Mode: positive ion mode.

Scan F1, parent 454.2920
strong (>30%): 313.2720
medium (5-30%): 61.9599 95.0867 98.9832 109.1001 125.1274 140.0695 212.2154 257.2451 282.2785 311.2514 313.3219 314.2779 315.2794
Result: lysophosphatidylethanolamine; LPE 16:0; C21H44NO7P; [M+H]+. Eluted at 6.5 min.
Peak formulas, by exact mass: 98.9832: H4O4P+; 109.1001: C8H13+; 140.0695: C7H10NO2+; 282.2785: C18H36NO+; 313.2720: C19H37O3+

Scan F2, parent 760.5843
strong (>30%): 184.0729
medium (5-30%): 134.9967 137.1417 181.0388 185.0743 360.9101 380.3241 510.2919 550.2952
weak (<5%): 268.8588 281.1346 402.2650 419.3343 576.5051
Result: PC 34:1, C42H82NO8P, [M+H]+; phosphatidylcholine by its class-specific fragments. Eluted at 7.9 min.
Peak formulas, by exact mass: 402.2650: C24H36NO4+

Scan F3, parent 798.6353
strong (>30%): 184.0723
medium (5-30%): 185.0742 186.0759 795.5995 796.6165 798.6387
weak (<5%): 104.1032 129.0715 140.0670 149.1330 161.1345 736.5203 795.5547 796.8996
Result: Level 3: PC O-38:3 | C46H88NO7P | [M+H]+. Only the total of carbons and double bonds is known. Eluted at 8.2 min.
Peak formulas, by exact mass: 149.1330: C11H17+; 798.6387: C46H89NO7P+ precursor

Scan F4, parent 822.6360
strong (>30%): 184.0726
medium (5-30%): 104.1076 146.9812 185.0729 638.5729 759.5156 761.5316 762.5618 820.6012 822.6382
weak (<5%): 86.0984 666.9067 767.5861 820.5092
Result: [M+H]+ of PC O-40:5, C48H88NO7P. Confidence 0.91. Eluted at 8.6 min.
Peak formulas, by exact mass: 104.1076: C5H14NO+; 822.6382: C48H89NO7P+ precursor

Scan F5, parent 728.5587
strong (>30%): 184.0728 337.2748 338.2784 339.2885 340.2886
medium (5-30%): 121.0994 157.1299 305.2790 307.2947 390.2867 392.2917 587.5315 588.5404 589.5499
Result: Ion formula C41H79NO7P+; adduct and structure open. Likely class: Glycerophospholipids. Confidence 0.99. Eluted at 8.8 min.
Peak formulas, by exact mass: 337.2748: C21H37O3+; 339.2885: C21H39O3+; 392.2917: C20H43NO4P+

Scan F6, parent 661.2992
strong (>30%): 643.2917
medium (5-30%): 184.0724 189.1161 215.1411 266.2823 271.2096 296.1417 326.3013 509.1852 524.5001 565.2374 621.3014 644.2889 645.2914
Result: Level 4: C37H37FN8O3 | [M+H]+. Eluted at 9.7 min.
Peak formulas, by exact mass: 215.1411: C8H16FN6+; 621.3014: C36H38FN6O3+ (loss of CN2); 643.2917: C37H36FN8O2+ (loss of H2O)

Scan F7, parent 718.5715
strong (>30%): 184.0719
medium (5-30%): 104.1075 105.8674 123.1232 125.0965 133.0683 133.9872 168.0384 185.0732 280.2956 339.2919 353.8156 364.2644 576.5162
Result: Lipid: PC O-32:1 (C40H80NO7P, [M+H]+). Eluted at 10.1 min.
Peak formulas, by exact mass: 104.1075: C5H14NO+; 125.0965: C8H13O+; 339.2919: C24H37N+•; 364.2644: C25H34NO+

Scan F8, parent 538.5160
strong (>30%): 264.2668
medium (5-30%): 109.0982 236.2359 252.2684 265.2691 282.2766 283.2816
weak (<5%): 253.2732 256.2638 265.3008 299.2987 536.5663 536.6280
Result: Head-group and chain ions give ceramide: Cer 18:1;O2/16:0, C34H67NO3, [M+H]+. Eluted at 12.5 min.
Peak formulas, by exact mass: 236.2359: C16H30N+; 252.2684: C17H34N+; 264.2668: C18H34N+

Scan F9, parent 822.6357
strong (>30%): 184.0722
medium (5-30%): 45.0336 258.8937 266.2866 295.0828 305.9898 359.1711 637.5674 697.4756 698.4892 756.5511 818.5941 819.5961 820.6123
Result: Level 3: PC O-40:5 | C48H88NO7P | [M+H]+. Eluted at 13.3 min.
Peak formulas, by exact mass: 45.0336: C2H5O+

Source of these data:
Organism: Homo sapiens
Acquired on: maXis
This injection: method: C18 reversed-phase, positive ESI, maXis qTOF; material: sputum
Title: Cross Sectional CF Sputum Samples
Keywords: cystic fibrosis, sputum
